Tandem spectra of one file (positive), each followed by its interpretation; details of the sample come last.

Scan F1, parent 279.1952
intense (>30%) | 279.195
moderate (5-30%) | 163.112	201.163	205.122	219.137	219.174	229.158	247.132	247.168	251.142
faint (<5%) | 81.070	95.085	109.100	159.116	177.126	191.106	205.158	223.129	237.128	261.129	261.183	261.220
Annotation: The ion is C17H27O3+. Confidence 0.99. tR 9.2 min.
Annotated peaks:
279.195 C17H27O3+ precursor
261.183 C17H25O2+ (loss of H2O)
247.168 C16H23O2+ (loss of CH4O)
229.158 C16H21O+ (loss of CH6O2)
219.174 C15H23O+ (loss of C2H4O2)
219.137 C14H19O2+ (loss of C3H8O)
205.158 C14H21O+ (loss of C3H6O2)
205.122 C13H17O2+ (loss of C4H10O)
201.163 C15H21+ (loss of C2H6O3)
191.106 C12H15O2+ (loss of C5H12O)
177.126 C12H17O+
163.112 C11H15O+
159.116 C12H15+
109.100 C8H13+
95.085 C7H11+
81.070 C6H9+

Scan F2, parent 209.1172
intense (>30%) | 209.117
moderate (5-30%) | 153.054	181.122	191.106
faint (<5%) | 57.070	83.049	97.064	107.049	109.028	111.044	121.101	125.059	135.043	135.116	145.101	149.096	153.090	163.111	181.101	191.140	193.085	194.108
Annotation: The ion is C12H17O3+. Confidence 1.00. tR 9.1 min.
Annotated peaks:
209.117 C12H17O3+ precursor
193.085 C11H13O3+ (loss of CH4)
191.106 C12H15O2+ (loss of H2O)
181.122 C11H17O2+ (loss of CO)
163.111 C11H15O+ (loss of CH2O2)
153.090 C9H13O2+ (loss of C3H4O)
153.054 C8H9O3+ (loss of C4H8)
149.096 C10H13O+ (loss of C2H4O2)
145.101 C11H13+ (loss of CH2O2 + H2O)
135.116 C10H15+ (loss of C2H2O3)
135.043 C8H7O2+ (loss of C4H10O)
125.059 C7H9O2+ (loss of C5H8O)
121.101 C9H13+ (loss of C3H4O3)
111.044 C6H7O2+ (loss of C6H10O)
109.028 C6H5O2+
107.049 C7H7O+
97.064 C6H9O+
83.049 C5H7O+
57.070 C4H9+

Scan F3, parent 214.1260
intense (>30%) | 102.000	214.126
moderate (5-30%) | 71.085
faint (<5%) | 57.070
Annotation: C11H19NOS, seen as [M+H]+; assigned to Octhilinone, CCCCCCCCn1sccc1=O. Confidence 0.97. tR 8.3 min.
Annotated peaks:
214.126 C11H20NOS+ precursor
102.000 C3H4NOS+
71.085 C5H11+ (piece *CCCCC)
Structure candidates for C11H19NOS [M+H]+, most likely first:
Octhilinone, CCCCCCCCn1sccc1=O: 0.97
not listed: 0.03

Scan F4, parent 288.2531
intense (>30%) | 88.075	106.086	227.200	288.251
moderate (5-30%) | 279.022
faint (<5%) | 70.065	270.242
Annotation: Putatively Lauryl diethanolamide (C16H33NO3, [M+H]+): C(CO)N(CCO)C(=O)CCCCCCCCCCC Chain, branch and double-bond positions are not determined. tR 8.6 min.
Annotated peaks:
288.251 C16H34NO3+ precursor
270.242 C16H32NO2+ (loss of H2O)
227.200 C14H27O2+ (loss of C2H7NO)
106.086 C4H12NO2+
88.075 C4H10NO+
70.065 C4H8N+

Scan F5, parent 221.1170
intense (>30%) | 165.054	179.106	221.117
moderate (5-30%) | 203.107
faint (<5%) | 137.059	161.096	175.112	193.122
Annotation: The ion is C13H17O3+. Confidence 1.00. tR 9.4 min.
Annotated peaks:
221.117 C13H17O3+ precursor
203.107 C13H15O2+ (loss of H2O)
193.122 C12H17O2+ (loss of CO)
179.106 C11H15O2+ (loss of C2H2O)
165.054 C9H9O3+ (loss of C4H8)
161.096 C11H13O+ (loss of C2H4O2)

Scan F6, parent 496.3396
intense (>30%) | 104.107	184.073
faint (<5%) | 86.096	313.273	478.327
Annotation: [M+H]+ of LPC 16:0, C24H50NO7P (rule-based lipid annotation). tR 9.3 min.
Annotated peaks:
478.327 C24H49NO6P+ (loss of H2O)
184.073 C5H15NO4P+
104.107 C5H14NO+
86.096 C5H12N+

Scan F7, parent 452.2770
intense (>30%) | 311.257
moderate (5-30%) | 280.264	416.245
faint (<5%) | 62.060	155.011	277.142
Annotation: Fragments are those of a lysophosphatidylethanolamine. Mass fits LPE 16:1, C21H42NO7P, as [M+H]+. The chain is known only by its carbons and double bonds. tR 8.8 min.
Annotated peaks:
311.257 C19H35O3+
62.060 C2H8NO+

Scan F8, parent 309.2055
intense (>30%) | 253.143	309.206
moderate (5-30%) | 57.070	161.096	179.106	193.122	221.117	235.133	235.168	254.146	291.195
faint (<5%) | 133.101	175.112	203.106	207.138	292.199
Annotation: The ion is C18H29O4+. Confidence 1.00. tR 9.1 min.
Annotated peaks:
309.206 C18H29O4+ precursor
291.195 C18H27O3+ (loss of H2O)
253.143 C14H21O4+ (loss of C4H8)
235.168 C15H23O2+ (loss of C3H6O2)
235.133 C14H19O3+ (loss of C4H10O)
221.117 C13H17O3+ (loss of C5H12O)
207.138 C13H19O2+
193.122 C12H17O2+
179.106 C11H15O2+
175.112 C12H15O+
161.096 C11H13O+
57.070 C4H9+

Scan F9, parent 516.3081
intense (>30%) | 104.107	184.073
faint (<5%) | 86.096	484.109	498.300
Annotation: lysophosphatidylcholine; LPC 18:4; C26H46NO7P; [M+H]+. The chain is known only by its carbons and double bonds. tR 8.5 min.
Annotated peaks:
184.073 C5H15NO4P+
104.107 C5H14NO+
86.096 C5H12N+

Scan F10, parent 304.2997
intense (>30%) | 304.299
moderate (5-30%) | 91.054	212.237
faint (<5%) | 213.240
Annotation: [M]+ of C21H38N: Benzododecinium, CCCCCCCCCCCC[N+](C)(C)Cc1ccccc1, or an isomer much like it. Confidence 0.96. tR 8.8 min.
Annotated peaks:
304.299 C21H38N+ precursor
212.237 C14H30N+ (loss of C7H8)
91.054 C7H7+
Structure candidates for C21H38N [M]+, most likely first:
Benzododecinium, CCCCCCCCCCCC[N+](C)(C)Cc1ccccc1: 0.96
not listed: 0.04

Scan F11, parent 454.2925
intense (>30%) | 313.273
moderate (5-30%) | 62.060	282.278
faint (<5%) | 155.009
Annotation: Fragments are those of a lysophosphatidylethanolamine. Mass fits LPE 16:0, C21H44NO7P, as [M+H]+. tR 9.3 min.
Annotated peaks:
313.273 C19H37O3+
282.278 C18H36NO+
155.009 C3H8O5P+
62.060 C2H8NO+

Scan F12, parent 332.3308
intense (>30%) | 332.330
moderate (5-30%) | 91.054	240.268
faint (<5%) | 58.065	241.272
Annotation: [M]+ of C23H42N: Benzyl-dimethyl-tetradecylammonium, CCCCCCCCCCCCCC[N+](C)(C)Cc1ccccc1, or an isomer much like it. Class: Benzene and substituted derivatives. Confidence 0.97. tR 9.3 min.
Annotated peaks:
332.330 C23H42N+ precursor
240.268 C16H34N+ (loss of C7H8)
91.054 C7H7+
58.065 C3H8N+
Structure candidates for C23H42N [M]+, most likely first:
Benzyl-dimethyl-tetradecylammonium, CCCCCCCCCCCCCC[N+](C)(C)Cc1ccccc1: 0.97
not listed: 0.03

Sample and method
Source given for the study: environmental samples
Acquired on: LTQ Orbitrap Elite
Site: Border Field
Material: seawater or river water
Extract: PPL solid-phase extraction
Setting: surf zone
Latitude and longitude as deposited: 32.54 N, 117.13 W
Method: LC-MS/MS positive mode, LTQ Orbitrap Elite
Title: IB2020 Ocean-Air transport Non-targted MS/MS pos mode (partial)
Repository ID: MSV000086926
